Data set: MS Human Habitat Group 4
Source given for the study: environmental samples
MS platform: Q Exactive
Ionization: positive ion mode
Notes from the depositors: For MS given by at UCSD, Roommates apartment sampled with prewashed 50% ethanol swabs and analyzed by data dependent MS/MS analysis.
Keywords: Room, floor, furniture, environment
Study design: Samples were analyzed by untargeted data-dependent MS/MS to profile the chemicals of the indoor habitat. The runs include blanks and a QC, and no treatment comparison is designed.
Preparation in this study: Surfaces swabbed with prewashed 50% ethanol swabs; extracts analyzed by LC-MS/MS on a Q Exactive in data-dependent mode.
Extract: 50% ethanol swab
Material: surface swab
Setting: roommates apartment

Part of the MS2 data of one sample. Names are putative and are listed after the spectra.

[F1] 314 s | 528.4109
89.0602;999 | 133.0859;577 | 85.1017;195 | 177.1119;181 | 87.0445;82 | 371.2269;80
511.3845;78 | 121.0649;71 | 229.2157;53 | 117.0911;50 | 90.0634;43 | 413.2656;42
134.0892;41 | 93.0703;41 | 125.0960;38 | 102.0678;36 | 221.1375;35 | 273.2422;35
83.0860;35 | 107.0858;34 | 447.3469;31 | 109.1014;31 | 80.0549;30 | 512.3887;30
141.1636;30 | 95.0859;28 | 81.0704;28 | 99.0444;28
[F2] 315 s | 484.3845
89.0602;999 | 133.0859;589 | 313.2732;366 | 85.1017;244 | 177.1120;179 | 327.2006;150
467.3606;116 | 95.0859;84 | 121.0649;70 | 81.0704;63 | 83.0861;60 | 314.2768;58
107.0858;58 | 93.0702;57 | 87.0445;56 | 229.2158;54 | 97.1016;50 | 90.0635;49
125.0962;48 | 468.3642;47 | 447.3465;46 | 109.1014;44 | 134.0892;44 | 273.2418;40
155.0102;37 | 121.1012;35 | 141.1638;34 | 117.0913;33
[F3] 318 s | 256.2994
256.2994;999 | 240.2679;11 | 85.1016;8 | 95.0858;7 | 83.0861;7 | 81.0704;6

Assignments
F1 (528.4109): Likely formula C26H54O9 ([M+NH4]+, ion C26H58NO9+). Likely class: Organooxygen compounds.
Peak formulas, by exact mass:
  m/z 511.3845 C26H55O9+ (NH3 lost)
  m/z 371.2269 C16H35O9+
  m/z 229.2157 C14H29O2+
  m/z 177.1119 C8H17O4+
  m/z 133.0859 C6H13O3+
  m/z 121.0649 C8H9O+
  m/z 117.0911 C6H13O2+
  m/z 93.0703 C7H9+
  m/z 89.0602 C4H9O2+
  m/z 87.0445 C4H7O2+
  m/z 85.1017 C6H13+
Structure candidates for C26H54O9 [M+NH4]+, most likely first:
  CCCCCCCCCCOCCOCCOCCOCCOCCOCCOCCOCCO, p=0.46
  CC(C)CCCCCCCOCCOCCOCCOCCOCCOCCOCCOCCO, p=0.05
  not listed, p=0.49
F2 (484.3845): Likely formula C24H50O8 ([M+NH4]+, ion C24H54NO8+). Likely class: Organooxygen compounds. Estimated probability 0.97.
Peak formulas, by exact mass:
  m/z 327.2006 C14H31O8+
  m/z 229.2158 C14H29O2+
  m/z 177.1120 C8H17O4+
  m/z 133.0859 C6H13O3+
  m/z 125.0962 C8H13O+
  m/z 121.0649 C8H9O+
  m/z 109.1014 C8H13+
  m/z 107.0858 C8H11+
  m/z 97.1016 C7H13+
  m/z 95.0859 C7H11+
  m/z 93.0702 C7H9+
  m/z 89.0602 C4H9O2+
  m/z 87.0445 C4H7O2+
  m/z 85.1017 C6H13+
  m/z 83.0861 C6H11+
  m/z 81.0704 C6H9+
Structure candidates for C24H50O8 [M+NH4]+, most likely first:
  CCCCCCCCCCOCCOCCOCCOCCOCCOCCOCCO, p=0.50
  not listed, p=0.50
F3 (256.2994): The ion is C17H38N+. Estimated probability 1.00.
Peak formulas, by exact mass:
  m/z 256.2994 C17H38N+ precursor
  m/z 240.2679 C16H34N+ (CH4 lost)
  m/z 85.1016 C6H13+
  m/z 83.0861 C6H11+
